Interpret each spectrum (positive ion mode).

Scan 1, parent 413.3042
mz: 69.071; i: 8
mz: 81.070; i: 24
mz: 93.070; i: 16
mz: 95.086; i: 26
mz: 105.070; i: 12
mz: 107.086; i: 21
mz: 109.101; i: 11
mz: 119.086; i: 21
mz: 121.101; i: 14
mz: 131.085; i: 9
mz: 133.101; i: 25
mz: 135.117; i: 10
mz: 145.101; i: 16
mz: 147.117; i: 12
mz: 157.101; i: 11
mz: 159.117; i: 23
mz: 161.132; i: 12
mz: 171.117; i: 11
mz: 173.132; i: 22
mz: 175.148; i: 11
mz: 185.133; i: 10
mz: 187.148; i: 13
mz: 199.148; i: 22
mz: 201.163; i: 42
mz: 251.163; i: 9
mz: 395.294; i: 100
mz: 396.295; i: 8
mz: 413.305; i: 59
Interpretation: Level 3: related to the [M+H-H2O]+ ion of 9-acetyl-17-hydroxy-10,14-dimethyl-20-oxahexacyclo[11.9.0.0<2,10>.0<4,9>.0<14, 19>.0<19,21>]docosane, CC(=O)C12CCCCC1CC1C3CC4OC45CC(O)CCC5(C)C3CCC12C, with +C2H4O (+44.0262 Da). Ion formula C27H41O3+. The link is tentative. Energy setting: 27.5.
Assigned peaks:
- 413.305 precursor
- 395.294 C27H39O2+ (H2O lost)
- 201.163 C15H21+
- 199.148 C15H19+
- 187.148 C14H19+
- 185.133 C14H17+
- 175.148 C13H19+
- 173.132 C13H17+
- 171.117 C13H15+
- 161.132 C12H17+
- 159.117 C12H15+
- 157.101 C12H13+
- 147.117 C11H15+
- 145.101 C11H13+
- 135.117 C10H15+
- 133.101 C10H13+
- 131.085 C10H11+
- 121.101 C9H13+
- 119.086 C9H11+
- 109.101 C8H13+
- 107.086 C8H11+
- 105.070 C8H9+
- 95.086 C7H11+
- 93.070 C7H9+
- 81.070 C6H9+

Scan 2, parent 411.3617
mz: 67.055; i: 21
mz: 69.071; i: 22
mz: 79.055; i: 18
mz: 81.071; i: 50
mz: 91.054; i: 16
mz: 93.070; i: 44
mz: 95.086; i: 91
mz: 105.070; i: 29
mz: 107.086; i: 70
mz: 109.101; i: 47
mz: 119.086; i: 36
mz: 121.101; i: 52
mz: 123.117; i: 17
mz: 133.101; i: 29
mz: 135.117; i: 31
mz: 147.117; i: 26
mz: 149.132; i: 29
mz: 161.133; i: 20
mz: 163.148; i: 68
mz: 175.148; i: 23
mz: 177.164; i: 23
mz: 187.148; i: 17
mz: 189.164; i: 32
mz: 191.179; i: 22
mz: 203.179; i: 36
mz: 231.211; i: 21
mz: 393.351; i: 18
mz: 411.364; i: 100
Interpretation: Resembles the [M+H-H2O]+ spectrum of Katonic acid methyl ester (COC(=O)C1(C)CCC2(C)CCC3(C)C(=CCC4C5(C)CCC(O)C(C)(C)C5CCC43C)C2C1, m/z 453.3727); the precursor differs by -C2H2O. Ion formula C29H47O+. Energy setting: 27.5.
Assigned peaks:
- 411.364 precursor
- 393.351 C29H45+ (H2O lost)
- 231.211 C17H27+
- 203.179 C15H23+
- 191.179 C14H23+
- 189.164 C14H21+
- 187.148 C14H19+
- 177.164 C13H21+
- 175.148 C13H19+
- 163.148 C12H19+
- 161.133 C12H17+
- 149.132 C11H17+
- 147.117 C11H15+
- 135.117 C10H15+
- 133.101 C10H13+
- 123.117 C9H15+
- 121.101 C9H13+
- 119.086 C9H11+
- 109.101 C8H13+
- 107.086 C8H11+
- 105.070 C8H9+
- 95.086 C7H11+
- 93.070 C7H9+
- 91.054 C7H7+
- 81.071 C6H9+
- 79.055 C6H7+
- 69.071 C5H9+
- 67.055 C5H7+

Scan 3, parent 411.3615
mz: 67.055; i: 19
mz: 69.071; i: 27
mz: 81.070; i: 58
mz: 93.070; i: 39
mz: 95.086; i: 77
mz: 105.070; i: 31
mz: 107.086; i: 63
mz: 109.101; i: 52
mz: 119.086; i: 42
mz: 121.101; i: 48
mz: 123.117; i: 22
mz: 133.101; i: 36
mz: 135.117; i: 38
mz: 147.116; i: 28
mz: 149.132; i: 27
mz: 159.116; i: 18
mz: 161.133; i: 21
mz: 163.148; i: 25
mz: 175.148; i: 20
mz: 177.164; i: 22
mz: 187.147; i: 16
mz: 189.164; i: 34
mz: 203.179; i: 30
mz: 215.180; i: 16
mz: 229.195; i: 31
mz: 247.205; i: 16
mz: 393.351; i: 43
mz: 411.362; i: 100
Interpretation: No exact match. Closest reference: Protopanaxadiol, CC(C)=CCCC(C)(O)C1CCC2(C)C1C(O)CC1C3(C)CCC(O)C(C)(C)C3CCC12C ([M+H-2H2O]+ 425.3778), shifted by -14.0157 (-CH2). Ion formula C29H47O+. Treat the relationship as a lead only. Energy setting: 27.5.
Assigned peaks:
- 411.362 precursor
- 393.351 C29H45+ (H2O lost)
- 247.205 C17H27O+
- 229.195 C17H25+
- 215.180 C16H23+
- 203.179 C15H23+
- 189.164 C14H21+
- 177.164 C13H21+
- 175.148 C13H19+
- 163.148 C12H19+
- 161.133 C12H17+
- 159.116 C12H15+
- 149.132 C11H17+
- 147.116 C11H15+
- 135.117 C10H15+
- 133.101 C10H13+
- 123.117 C9H15+
- 121.101 C9H13+
- 119.086 C9H11+
- 109.101 C8H13+
- 107.086 C8H11+
- 105.070 C8H9+
- 95.086 C7H11+
- 93.070 C7H9+
- 81.070 C6H9+
- 69.071 C5H9+
- 67.055 C5H7+

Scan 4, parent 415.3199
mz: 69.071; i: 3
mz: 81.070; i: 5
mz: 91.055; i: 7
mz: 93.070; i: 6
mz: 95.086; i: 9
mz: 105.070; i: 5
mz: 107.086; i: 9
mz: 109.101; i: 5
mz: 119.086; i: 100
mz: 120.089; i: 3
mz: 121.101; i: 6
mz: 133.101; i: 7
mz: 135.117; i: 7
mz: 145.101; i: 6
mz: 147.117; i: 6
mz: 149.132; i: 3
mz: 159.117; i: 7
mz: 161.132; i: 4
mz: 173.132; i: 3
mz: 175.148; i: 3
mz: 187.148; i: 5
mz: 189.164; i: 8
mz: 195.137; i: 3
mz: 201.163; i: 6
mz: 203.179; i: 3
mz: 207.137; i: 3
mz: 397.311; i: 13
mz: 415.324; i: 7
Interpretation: Ion formula C27H43O3+; adduct and structure open. (p = 1.00). Energy setting: 27.5.
Assigned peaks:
- 415.324 precursor
- 397.311 C27H41O2+ (H2O lost)
- 201.163 C15H21+
- 189.164 C14H21+
- 187.148 C14H19+
- 159.117 C12H15+
- 147.117 C11H15+
- 145.101 C11H13+
- 135.117 C10H15+
- 133.101 C10H13+
- 121.101 C9H13+
- 119.086 C9H11+
- 109.101 C8H13+
- 107.086 C8H11+
- 105.070 C8H9+
- 95.086 C7H11+
- 93.070 C7H9+
- 91.055 C7H7+
- 81.070 C6H9+

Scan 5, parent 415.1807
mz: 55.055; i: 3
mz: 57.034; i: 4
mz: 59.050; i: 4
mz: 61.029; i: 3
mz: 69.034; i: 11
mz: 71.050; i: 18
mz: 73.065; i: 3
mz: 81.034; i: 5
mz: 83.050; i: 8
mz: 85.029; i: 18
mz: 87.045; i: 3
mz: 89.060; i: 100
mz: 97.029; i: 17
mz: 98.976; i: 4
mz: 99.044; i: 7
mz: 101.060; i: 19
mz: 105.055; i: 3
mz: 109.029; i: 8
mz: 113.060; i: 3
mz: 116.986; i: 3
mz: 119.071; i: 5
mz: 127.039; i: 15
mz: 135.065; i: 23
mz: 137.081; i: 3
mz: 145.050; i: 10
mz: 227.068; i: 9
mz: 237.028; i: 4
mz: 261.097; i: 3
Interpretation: Ion C16H31O12+, likely [M+H]+ of C16H30O12; structure open. (p = 0.94). Energy setting: 27.5.
Assigned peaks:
- 145.050 C6H9O4+
- 135.065 C5H11O4+
- 127.039 C6H7O3+
- 119.071 C5H11O3+
- 109.029 C6H5O2+
- 101.060 C5H9O2+
- 99.044 C5H7O2+
- 97.029 C5H5O2+
- 89.060 C4H9O2+
- 85.029 C4H5O2+
- 83.050 C5H7O+
- 81.034 C5H5O+
- 71.050 C4H7O+
- 69.034 C4H5O+
- 59.050 C3H7O+
- 57.034 C3H5O+

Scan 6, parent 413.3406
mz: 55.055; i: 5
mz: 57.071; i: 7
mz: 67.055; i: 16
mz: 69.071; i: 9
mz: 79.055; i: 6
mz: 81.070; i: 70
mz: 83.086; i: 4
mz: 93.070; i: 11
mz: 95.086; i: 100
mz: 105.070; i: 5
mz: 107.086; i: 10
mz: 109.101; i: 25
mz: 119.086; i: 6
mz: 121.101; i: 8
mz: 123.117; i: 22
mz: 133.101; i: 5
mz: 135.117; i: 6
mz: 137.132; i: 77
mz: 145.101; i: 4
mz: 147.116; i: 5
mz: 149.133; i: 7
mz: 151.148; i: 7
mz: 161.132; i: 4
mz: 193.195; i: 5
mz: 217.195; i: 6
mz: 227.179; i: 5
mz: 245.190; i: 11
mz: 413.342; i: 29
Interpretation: Ion formula C28H45O2+; adduct and structure open. (p = 1.00). Energy setting: 27.5.
Assigned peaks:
- 413.342 precursor
- 245.190 C17H25O+
- 227.179 C17H23+
- 217.195 C16H25+
- 193.195 C14H25+
- 161.132 C12H17+
- 151.148 C11H19+
- 149.133 C11H17+
- 147.116 C11H15+
- 145.101 C11H13+
- 137.132 C10H17+
- 135.117 C10H15+
- 133.101 C10H13+
- 123.117 C9H15+
- 121.101 C9H13+
- 119.086 C9H11+
- 109.101 C8H13+
- 107.086 C8H11+
- 105.070 C8H9+
- 95.086 C7H11+
- 93.070 C7H9+
- 83.086 C6H11+
- 81.070 C6H9+
- 79.055 C6H7+
- 69.071 C5H9+
- 67.055 C5H7+
- 57.071 C4H9+
- 55.055 C4H7+

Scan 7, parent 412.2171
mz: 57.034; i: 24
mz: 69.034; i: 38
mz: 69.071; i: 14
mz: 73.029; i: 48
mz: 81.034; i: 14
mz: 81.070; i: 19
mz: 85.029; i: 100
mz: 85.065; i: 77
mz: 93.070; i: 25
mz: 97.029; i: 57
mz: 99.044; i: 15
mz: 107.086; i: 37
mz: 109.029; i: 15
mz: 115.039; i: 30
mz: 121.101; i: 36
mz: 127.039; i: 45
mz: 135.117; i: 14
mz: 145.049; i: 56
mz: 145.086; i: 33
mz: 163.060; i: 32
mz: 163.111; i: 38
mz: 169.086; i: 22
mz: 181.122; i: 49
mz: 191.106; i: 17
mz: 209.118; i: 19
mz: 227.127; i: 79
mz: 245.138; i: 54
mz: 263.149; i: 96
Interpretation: Ion C17H34NO10+, likely [M+NH4]+ of C17H30O10; structure open. (p = 0.99). Energy setting: 27.5.
Assigned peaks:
- 263.149 C12H23O6+
- 245.138 C12H21O5+
- 209.118 C12H17O3+
- 191.106 C12H15O2+
- 181.122 C11H17O2+
- 169.086 C9H13O3+
- 163.111 C11H15O+
- 163.060 C6H11O5+
- 145.086 C7H13O3+
- 145.049 C6H9O4+
- 135.117 C10H15+
- 127.039 C6H7O3+
- 121.101 C9H13+
- 115.039 C5H7O3+
- 109.029 C6H5O2+
- 107.086 C8H11+
- 99.044 C5H7O2+
- 97.029 C5H5O2+
- 93.070 C7H9+
- 85.065 C5H9O+
- 85.029 C4H5O2+
- 81.070 C6H9+
- 81.034 C5H5O+
- 73.029 C3H5O2+
- 69.071 C5H9+
- 69.034 C4H5O+
- 57.034 C3H5O+
Ranked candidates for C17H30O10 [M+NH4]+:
- 3-Hexenylvicianoside, CCC=CCCOC1OC(COC2OCC(O)C(O)C2O)C(O)C(O)C1O (0.15)
- CCC=CCCOC1OC(CO)C(O)C(O)C1OC1OCC(O)C(O)C1O (0.03)
- something else (0.82)

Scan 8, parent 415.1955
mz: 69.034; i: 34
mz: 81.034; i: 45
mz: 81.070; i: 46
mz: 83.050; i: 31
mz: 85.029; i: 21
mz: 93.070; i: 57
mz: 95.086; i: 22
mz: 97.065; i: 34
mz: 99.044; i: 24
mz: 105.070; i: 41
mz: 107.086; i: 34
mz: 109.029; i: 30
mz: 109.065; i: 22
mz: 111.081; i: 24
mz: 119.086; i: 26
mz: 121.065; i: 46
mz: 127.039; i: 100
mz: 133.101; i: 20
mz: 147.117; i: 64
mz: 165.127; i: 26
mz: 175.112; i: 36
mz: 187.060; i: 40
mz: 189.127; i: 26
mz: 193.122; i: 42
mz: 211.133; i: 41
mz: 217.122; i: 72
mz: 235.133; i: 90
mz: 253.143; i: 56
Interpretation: Ion formula C20H31O9+; adduct and structure open. (p = 1.00). Energy setting: 27.5.
Assigned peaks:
- 253.143 C14H21O4+
- 235.133 C14H19O3+
- 217.122 C14H17O2+
- 211.133 C12H19O3+
- 193.122 C12H17O2+
- 189.127 C13H17O+
- 187.060 C8H11O5+
- 175.112 C12H15O+
- 165.127 C11H17O+
- 147.117 C11H15+
- 133.101 C10H13+
- 127.039 C6H7O3+
- 121.065 C8H9O+
- 119.086 C9H11+
- 111.081 C7H11O+
- 109.065 C7H9O+
- 109.029 C6H5O2+
- 107.086 C8H11+
- 105.070 C8H9+
- 99.044 C5H7O2+
- 97.065 C6H9O+
- 95.086 C7H11+
- 93.070 C7H9+
- 85.029 C4H5O2+
- 83.050 C5H7O+
- 81.070 C6H9+
- 81.034 C5H5O+
- 69.034 C4H5O+

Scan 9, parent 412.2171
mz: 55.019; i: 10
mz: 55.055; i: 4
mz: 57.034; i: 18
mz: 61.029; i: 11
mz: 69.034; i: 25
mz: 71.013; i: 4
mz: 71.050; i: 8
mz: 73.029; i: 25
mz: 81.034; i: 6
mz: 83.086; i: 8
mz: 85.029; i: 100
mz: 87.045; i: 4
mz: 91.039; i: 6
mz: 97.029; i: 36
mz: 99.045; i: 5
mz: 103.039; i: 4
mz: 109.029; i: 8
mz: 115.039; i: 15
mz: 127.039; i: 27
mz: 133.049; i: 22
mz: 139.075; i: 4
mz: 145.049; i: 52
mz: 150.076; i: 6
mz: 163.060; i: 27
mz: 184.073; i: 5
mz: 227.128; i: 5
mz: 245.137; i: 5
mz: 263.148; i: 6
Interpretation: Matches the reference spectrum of 3-Hexenylvicianoside. Formula C17H30O10, ion [M+NH4]+, structure CCC=CCCOC1OC(COC2OCC(O)C(O)C2O)C(O)C(O)C1O. Stereochemistry is not determined. Compound class: Lipids and lipid-like molecules / Fatty Acyls. Energy setting: 27.5.
Assigned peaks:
- 263.148 C12H23O6+
- 163.060 C6H11O5+
- 150.076 C5H12NO4+
- 145.049 C6H9O4+
- 139.075 C8H11O2+
- 133.049 C5H9O4+
- 127.039 C6H7O3+
- 115.039 C5H7O3+
- 109.029 C6H5O2+
- 99.045 C5H7O2+
- 97.029 C5H5O2+
- 91.039 C3H7O3+
- 87.045 C4H7O2+
- 85.029 C4H5O2+
- 83.086 C6H11+
- 81.034 C5H5O+
- 73.029 C3H5O2+
- 71.050 C4H7O+
- 71.013 C3H3O2+
- 69.034 C4H5O+
- 61.029 C2H5O2+
- 57.034 C3H5O+
- 55.055 C4H7+
- 55.019 C3H3O+

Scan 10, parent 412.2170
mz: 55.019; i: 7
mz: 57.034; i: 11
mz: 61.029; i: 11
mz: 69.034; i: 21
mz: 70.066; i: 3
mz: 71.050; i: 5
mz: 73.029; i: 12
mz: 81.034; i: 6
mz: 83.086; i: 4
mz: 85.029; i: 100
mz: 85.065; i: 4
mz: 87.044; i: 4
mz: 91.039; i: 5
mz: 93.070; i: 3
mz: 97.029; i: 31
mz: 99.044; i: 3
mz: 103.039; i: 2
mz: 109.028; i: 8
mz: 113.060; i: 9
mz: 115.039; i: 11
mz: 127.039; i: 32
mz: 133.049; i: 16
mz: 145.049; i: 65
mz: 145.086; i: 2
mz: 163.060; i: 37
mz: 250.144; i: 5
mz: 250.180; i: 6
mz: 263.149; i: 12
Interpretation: [M+NH4]+ of C17H30O10: 3-Hexenylvicianoside, CCC=CCCOC1OC(COC2OCC(O)C(O)C2O)C(O)C(O)C1O, or an isomer much like it. Class: Fatty Acyls. (p = 0.93). Energy setting: 27.5.
Assigned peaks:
- 263.149 C12H23O6+
- 250.180 C15H24NO2+
- 250.144 C14H20NO3+
- 163.060 C6H11O5+
- 145.049 C6H9O4+
- 133.049 C5H9O4+
- 127.039 C6H7O3+
- 115.039 C5H7O3+
- 113.060 C6H9O2+
- 109.028 C6H5O2+
- 97.029 C5H5O2+
- 91.039 C3H7O3+
- 87.044 C4H7O2+
- 85.065 C5H9O+
- 85.029 C4H5O2+
- 83.086 C6H11+
- 81.034 C5H5O+
- 73.029 C3H5O2+
- 71.050 C4H7O+
- 69.034 C4H5O+
- 61.029 C2H5O2+
- 57.034 C3H5O+
- 55.019 C3H3O+
Ranked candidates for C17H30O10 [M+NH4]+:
- 3-Hexenylvicianoside, CCC=CCCOC1OC(COC2OCC(O)C(O)C2O)C(O)C(O)C1O (0.20)
- something else (0.80)

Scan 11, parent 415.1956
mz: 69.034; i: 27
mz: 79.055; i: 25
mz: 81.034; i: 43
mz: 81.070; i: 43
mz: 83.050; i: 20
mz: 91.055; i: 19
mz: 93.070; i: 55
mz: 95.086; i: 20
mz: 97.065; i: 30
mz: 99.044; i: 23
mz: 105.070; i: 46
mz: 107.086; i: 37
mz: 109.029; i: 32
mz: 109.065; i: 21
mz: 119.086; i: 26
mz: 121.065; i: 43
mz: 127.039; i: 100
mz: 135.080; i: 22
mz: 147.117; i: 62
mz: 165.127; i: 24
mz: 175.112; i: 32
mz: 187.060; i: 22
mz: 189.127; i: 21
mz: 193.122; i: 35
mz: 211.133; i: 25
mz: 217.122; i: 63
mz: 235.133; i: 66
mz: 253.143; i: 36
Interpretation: Ion formula C20H31O9+; adduct and structure open. (p = 1.00). Energy setting: 27.5.
Assigned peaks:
- 253.143 C14H21O4+
- 235.133 C14H19O3+
- 217.122 C14H17O2+
- 211.133 C12H19O3+
- 193.122 C12H17O2+
- 189.127 C13H17O+
- 187.060 C8H11O5+
- 175.112 C12H15O+
- 165.127 C11H17O+
- 147.117 C11H15+
- 135.080 C9H11O+
- 127.039 C6H7O3+
- 121.065 C8H9O+
- 119.086 C9H11+
- 109.065 C7H9O+
- 109.029 C6H5O2+
- 107.086 C8H11+
- 105.070 C8H9+
- 99.044 C5H7O2+
- 97.065 C6H9O+
- 95.086 C7H11+
- 93.070 C7H9+
- 91.055 C7H7+
- 83.050 C5H7O+
- 81.070 C6H9+
- 81.034 C5H5O+
- 79.055 C6H7+
- 69.034 C4H5O+

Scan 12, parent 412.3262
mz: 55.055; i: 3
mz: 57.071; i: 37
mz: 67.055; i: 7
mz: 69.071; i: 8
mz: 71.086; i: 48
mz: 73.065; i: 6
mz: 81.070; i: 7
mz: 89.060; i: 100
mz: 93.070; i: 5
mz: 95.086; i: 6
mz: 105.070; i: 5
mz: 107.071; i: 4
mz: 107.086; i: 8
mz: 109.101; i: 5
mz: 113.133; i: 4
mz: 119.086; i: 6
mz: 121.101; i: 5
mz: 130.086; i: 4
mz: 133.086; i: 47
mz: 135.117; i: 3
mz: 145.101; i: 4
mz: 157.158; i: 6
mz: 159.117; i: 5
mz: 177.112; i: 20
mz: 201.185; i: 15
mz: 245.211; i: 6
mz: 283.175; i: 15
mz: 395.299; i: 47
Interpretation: Ion C20H46NO7+, likely [M+NH4]+ of C20H42O7; structure open. (p = 0.94). Energy setting: 27.5.
Assigned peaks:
- 283.175 C12H27O7+
- 201.185 C12H25O2+
- 177.112 C8H17O4+
- 159.117 C12H15+
- 157.158 C10H21O+
- 145.101 C11H13+
- 133.086 C6H13O3+
- 121.101 C9H13+
- 119.086 C9H11+
- 113.133 C8H17+
- 109.101 C8H13+
- 107.086 C8H11+
- 105.070 C8H9+
- 95.086 C7H11+
- 93.070 C7H9+
- 89.060 C4H9O2+
- 81.070 C6H9+
- 73.065 C4H9O+
- 71.086 C5H11+
- 69.071 C5H9+
- 67.055 C5H7+
- 57.071 C4H9+
Ranked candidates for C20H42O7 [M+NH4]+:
- CCCCCCCCOCCOCCOCCOCCOCCOCCO (0.47)
- CCCCC(CC)COCCOCCOCCOCCOCCOCCO (0.04)
- something else (0.49)

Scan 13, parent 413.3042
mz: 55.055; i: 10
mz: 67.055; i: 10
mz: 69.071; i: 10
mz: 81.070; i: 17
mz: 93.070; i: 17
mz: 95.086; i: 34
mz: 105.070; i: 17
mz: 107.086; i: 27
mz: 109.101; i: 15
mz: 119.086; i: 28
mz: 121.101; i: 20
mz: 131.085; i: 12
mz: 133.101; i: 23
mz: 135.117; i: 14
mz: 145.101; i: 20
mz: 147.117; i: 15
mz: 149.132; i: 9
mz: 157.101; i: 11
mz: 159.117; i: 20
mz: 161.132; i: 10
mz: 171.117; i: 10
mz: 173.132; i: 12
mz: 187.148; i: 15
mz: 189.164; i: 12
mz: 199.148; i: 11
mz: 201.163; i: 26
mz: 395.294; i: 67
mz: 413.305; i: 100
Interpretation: Ion formula C27H41O3+; adduct and structure open. Class: Steroids and steroid derivatives. (p = 1.00). Energy setting: 27.5.
Assigned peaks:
- 413.305 precursor
- 395.294 C27H39O2+ (H2O lost)
- 201.163 C15H21+
- 199.148 C15H19+
- 189.164 C14H21+
- 187.148 C14H19+
- 173.132 C13H17+
- 171.117 C13H15+
- 161.132 C12H17+
- 159.117 C12H15+
- 157.101 C12H13+
- 149.132 C11H17+
- 147.117 C11H15+
- 145.101 C11H13+
- 135.117 C10H15+
- 133.101 C10H13+
- 131.085 C10H11+
- 121.101 C9H13+
- 119.086 C9H11+
- 109.101 C8H13+
- 107.086 C8H11+
- 105.070 C8H9+
- 95.086 C7H11+
- 93.070 C7H9+
- 81.070 C6H9+
- 69.071 C5H9+
- 67.055 C5H7+
- 55.055 C4H7+

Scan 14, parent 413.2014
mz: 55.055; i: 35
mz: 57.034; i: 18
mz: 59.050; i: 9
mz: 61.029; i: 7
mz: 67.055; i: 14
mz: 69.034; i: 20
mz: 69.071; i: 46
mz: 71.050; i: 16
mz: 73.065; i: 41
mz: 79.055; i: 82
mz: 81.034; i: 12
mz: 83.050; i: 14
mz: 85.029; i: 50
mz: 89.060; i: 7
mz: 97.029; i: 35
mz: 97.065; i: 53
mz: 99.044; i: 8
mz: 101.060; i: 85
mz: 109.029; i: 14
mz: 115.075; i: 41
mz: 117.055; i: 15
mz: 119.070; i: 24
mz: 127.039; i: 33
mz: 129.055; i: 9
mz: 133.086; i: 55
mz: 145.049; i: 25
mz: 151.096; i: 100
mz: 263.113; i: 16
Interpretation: Ion C17H33O11+, likely [M+H]+ of C17H32O11; structure open. (p = 0.95). Energy setting: 27.5.
Assigned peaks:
- 263.113 C11H19O7+
- 151.096 C6H15O4+
- 145.049 C6H9O4+
- 133.086 C6H13O3+
- 129.055 C6H9O3+
- 127.039 C6H7O3+
- 119.070 C5H11O3+
- 117.055 C5H9O3+
- 115.075 C6H11O2+
- 109.029 C6H5O2+
- 101.060 C5H9O2+
- 99.044 C5H7O2+
- 97.065 C6H9O+
- 97.029 C5H5O2+
- 89.060 C4H9O2+
- 85.029 C4H5O2+
- 83.050 C5H7O+
- 81.034 C5H5O+
- 79.055 C6H7+
- 73.065 C4H9O+
- 71.050 C4H7O+
- 69.071 C5H9+
- 69.034 C4H5O+
- 67.055 C5H7+
- 61.029 C2H5O2+
- 59.050 C3H7O+
- 57.034 C3H5O+
- 55.055 C4H7+

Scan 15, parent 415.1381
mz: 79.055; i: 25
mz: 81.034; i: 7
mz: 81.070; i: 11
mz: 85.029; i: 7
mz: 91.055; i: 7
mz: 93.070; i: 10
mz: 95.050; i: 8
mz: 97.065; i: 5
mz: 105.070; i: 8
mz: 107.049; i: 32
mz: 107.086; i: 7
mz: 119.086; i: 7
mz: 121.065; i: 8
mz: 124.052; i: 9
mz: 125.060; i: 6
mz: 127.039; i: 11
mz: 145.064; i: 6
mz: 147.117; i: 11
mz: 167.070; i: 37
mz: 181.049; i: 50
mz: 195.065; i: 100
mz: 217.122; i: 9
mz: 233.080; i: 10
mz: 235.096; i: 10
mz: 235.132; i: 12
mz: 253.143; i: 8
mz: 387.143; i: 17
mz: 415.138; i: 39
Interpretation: Ion formula C22H23O8+; adduct and structure open. (p = 0.97). Energy setting: 27.5.
Assigned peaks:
- 415.138 precursor
- 387.143 C21H23O7+ (CO lost)
- 235.132 C14H19O3+
- 235.096 C13H15O4+
- 233.080 C13H13O4+
- 217.122 C14H17O2+
- 195.065 C10H11O4+
- 181.049 C9H9O4+
- 167.070 C9H11O3+
- 147.117 C11H15+
- 145.064 C10H9O+
- 127.039 C6H7O3+
- 125.060 C7H9O2+
- 121.065 C8H9O+
- 119.086 C9H11+
- 107.086 C8H11+
- 107.049 C7H7O+
- 105.070 C8H9+
- 97.065 C6H9O+
- 95.050 C6H7O+
- 93.070 C7H9+
- 91.055 C7H7+
- 85.029 C4H5O2+
- 81.070 C6H9+
- 81.034 C5H5O+
- 79.055 C6H7+

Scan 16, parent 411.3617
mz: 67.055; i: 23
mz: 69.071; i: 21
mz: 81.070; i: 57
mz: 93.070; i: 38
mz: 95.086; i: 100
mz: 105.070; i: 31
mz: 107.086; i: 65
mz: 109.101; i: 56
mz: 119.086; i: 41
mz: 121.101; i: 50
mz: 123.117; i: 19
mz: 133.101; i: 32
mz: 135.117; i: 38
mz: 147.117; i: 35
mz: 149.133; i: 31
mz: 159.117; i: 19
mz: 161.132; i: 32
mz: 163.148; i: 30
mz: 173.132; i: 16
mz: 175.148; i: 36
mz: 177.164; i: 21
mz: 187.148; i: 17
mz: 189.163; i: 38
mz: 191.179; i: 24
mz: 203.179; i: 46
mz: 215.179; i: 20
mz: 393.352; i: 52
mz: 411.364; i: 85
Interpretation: Ion formula C29H47O+; adduct and structure open. (p = 1.00). Energy setting: 27.5.
Assigned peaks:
- 411.364 precursor
- 393.352 C29H45+ (H2O lost)
- 215.179 C16H23+
- 203.179 C15H23+
- 191.179 C14H23+
- 189.163 C14H21+
- 187.148 C14H19+
- 177.164 C13H21+
- 175.148 C13H19+
- 173.132 C13H17+
- 163.148 C12H19+
- 161.132 C12H17+
- 159.117 C12H15+
- 149.133 C11H17+
- 147.117 C11H15+
- 135.117 C10H15+
- 133.101 C10H13+
- 123.117 C9H15+
- 121.101 C9H13+
- 119.086 C9H11+
- 109.101 C8H13+
- 107.086 C8H11+
- 105.070 C8H9+
- 95.086 C7H11+
- 93.070 C7H9+
- 81.070 C6H9+
- 69.071 C5H9+
- 67.055 C5H7+

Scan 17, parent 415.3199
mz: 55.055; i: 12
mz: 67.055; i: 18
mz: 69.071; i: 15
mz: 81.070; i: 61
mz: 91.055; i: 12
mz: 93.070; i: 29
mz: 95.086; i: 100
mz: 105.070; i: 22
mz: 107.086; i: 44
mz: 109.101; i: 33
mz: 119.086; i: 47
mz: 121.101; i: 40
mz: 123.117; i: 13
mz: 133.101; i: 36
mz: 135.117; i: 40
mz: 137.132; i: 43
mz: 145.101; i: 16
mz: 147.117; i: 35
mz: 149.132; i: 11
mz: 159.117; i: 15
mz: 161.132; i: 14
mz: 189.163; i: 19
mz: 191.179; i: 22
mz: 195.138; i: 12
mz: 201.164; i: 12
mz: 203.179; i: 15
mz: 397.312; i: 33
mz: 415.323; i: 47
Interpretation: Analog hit: Obeticholic acid | CCC1C(O)C2C3CCC(C(C)CCC(=O)O)C3(C)CCC2C2(C)CCC(O)CC12 | [M+H-2H2O]+ | delta +30.0106 | +CH2O. That gives C27H43O3+. The scaffold is a hypothesis. Energy setting: 27.5.
Assigned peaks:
- 415.323 precursor
- 203.179 C15H23+
- 201.164 C15H21+
- 195.138 C12H19O2+
- 191.179 C14H23+
- 189.163 C14H21+
- 161.132 C12H17+
- 159.117 C12H15+
- 149.132 C11H17+
- 147.117 C11H15+
- 145.101 C11H13+
- 137.132 C10H17+
- 135.117 C10H15+
- 133.101 C10H13+
- 123.117 C9H15+
- 121.101 C9H13+
- 119.086 C9H11+
- 109.101 C8H13+
- 107.086 C8H11+
- 105.070 C8H9+
- 95.086 C7H11+
- 93.070 C7H9+
- 91.055 C7H7+
- 81.070 C6H9+
- 67.055 C5H7+
- 55.055 C4H7+

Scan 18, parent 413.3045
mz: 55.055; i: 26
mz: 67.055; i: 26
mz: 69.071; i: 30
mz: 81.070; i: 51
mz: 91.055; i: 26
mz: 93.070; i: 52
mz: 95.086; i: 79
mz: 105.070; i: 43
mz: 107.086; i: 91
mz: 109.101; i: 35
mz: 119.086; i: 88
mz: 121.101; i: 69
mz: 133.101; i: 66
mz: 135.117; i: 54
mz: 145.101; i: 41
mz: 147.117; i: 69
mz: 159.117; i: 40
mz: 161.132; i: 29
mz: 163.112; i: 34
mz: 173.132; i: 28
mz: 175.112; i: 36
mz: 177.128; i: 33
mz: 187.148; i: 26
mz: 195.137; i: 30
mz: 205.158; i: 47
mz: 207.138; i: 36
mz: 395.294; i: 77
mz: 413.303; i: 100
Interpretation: Ion formula C27H41O3+; adduct and structure open. (p = 1.00). Energy setting: 27.5.
Assigned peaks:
- 413.303 precursor
- 395.294 C27H39O2+ (H2O lost)
- 207.138 C13H19O2+
- 205.158 C14H21O+
- 195.137 C12H19O2+
- 187.148 C14H19+
- 177.128 C12H17O+
- 175.112 C12H15O+
- 173.132 C13H17+
- 163.112 C11H15O+
- 161.132 C12H17+
- 159.117 C12H15+
- 147.117 C11H15+
- 145.101 C11H13+
- 135.117 C10H15+
- 133.101 C10H13+
- 121.101 C9H13+
- 119.086 C9H11+
- 109.101 C8H13+
- 107.086 C8H11+
- 105.070 C8H9+
- 95.086 C7H11+
- 93.070 C7H9+
- 91.055 C7H7+
- 81.070 C6H9+
- 69.071 C5H9+
- 67.055 C5H7+
- 55.055 C4H7+

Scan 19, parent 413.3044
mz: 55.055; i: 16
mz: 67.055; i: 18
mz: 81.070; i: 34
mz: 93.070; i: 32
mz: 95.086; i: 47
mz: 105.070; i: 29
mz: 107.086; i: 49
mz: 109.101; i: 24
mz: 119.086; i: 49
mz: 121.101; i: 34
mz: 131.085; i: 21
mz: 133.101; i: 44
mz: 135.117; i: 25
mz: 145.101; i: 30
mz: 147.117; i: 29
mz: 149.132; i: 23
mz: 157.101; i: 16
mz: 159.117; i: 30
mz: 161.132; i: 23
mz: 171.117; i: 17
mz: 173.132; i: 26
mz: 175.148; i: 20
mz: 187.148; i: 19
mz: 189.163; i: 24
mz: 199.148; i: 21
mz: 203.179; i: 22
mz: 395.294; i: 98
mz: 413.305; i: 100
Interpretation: Level 3: related to the [M+H-H2O]+ ion of 9-acetyl-17-hydroxy-10,14-dimethyl-20-oxahexacyclo[11.9.0.0<2,10>.0<4,9>.0<14, 19>.0<19,21>]docosane, CC(=O)C12CCCCC1CC1C3CC4OC45CC(O)CCC5(C)C3CCC12C, with +C2H4O (+44.0262 Da). Ion formula C27H41O3+. The formula is firmer than the structure. Energy setting: 27.5.
Assigned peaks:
- 413.305 precursor
- 395.294 C27H39O2+ (H2O lost)
- 199.148 C15H19+
- 187.148 C14H19+
- 175.148 C13H19+
- 173.132 C13H17+
- 171.117 C13H15+
- 161.132 C12H17+
- 159.117 C12H15+
- 157.101 C12H13+
- 149.132 C11H17+
- 147.117 C11H15+
- 145.101 C11H13+
- 135.117 C10H15+
- 133.101 C10H13+
- 131.085 C10H11+
- 121.101 C9H13+
- 119.086 C9H11+
- 109.101 C8H13+
- 107.086 C8H11+
- 105.070 C8H9+
- 95.086 C7H11+
- 93.070 C7H9+
- 81.070 C6H9+
- 67.055 C5H7+

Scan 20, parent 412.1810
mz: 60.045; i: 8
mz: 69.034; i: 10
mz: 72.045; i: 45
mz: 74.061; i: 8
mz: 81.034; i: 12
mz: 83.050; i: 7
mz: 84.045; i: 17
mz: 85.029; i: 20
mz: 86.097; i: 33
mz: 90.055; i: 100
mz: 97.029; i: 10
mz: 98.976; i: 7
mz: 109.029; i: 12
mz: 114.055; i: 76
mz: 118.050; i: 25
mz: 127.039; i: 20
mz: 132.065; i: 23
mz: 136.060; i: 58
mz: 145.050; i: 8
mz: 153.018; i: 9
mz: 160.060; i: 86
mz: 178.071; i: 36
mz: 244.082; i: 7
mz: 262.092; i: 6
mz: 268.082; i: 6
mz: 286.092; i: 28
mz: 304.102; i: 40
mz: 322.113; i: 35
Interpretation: Ion C16H30NO11+, likely [M+H]+ of C16H29NO11; structure open. (p = 0.97). Energy setting: 27.5.
Assigned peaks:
- 322.113 C12H20NO9+ (C4H10O2 lost)
- 262.092 C10H16NO7+
- 178.071 C6H12NO5+
- 160.060 C6H10NO4+
- 153.018 C7H5O4+
- 145.050 C6H9O4+
- 136.060 C4H10NO4+
- 132.065 C5H10NO3+
- 127.039 C6H7O3+
- 118.050 C4H8NO3+
- 114.055 C5H8NO2+
- 109.029 C6H5O2+
- 97.029 C5H5O2+
- 90.055 C3H8NO2+
- 86.097 C5H12N+
- 85.029 C4H5O2+
- 84.045 C4H6NO+
- 83.050 C5H7O+
- 81.034 C5H5O+
- 74.061 C3H8NO+
- 72.045 C3H6NO+
- 69.034 C4H5O+
- 60.045 C2H6NO+

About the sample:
Species named by the depositors: Quercus aliena var. acutiserrata
Instrument: Q Exactive
Data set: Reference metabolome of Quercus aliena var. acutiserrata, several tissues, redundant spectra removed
